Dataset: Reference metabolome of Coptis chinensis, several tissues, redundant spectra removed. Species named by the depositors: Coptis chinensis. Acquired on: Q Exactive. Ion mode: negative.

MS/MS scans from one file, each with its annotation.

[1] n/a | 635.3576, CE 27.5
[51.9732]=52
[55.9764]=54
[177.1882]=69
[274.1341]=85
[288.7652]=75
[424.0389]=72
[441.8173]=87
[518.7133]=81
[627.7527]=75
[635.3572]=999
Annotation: No annotation.

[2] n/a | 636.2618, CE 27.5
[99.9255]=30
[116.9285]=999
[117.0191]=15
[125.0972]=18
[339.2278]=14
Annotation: Unassigned.

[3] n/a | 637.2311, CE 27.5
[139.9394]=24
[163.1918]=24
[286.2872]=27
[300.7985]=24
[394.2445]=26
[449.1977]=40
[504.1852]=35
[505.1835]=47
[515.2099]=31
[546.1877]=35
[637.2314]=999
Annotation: Not annotated.

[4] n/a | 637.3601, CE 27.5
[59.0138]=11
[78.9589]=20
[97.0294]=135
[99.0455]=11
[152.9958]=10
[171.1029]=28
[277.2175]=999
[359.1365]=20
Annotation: Unassigned.

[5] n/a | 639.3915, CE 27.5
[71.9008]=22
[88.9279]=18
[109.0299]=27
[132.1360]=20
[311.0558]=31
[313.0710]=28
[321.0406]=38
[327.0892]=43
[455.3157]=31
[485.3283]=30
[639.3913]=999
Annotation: Unassigned.
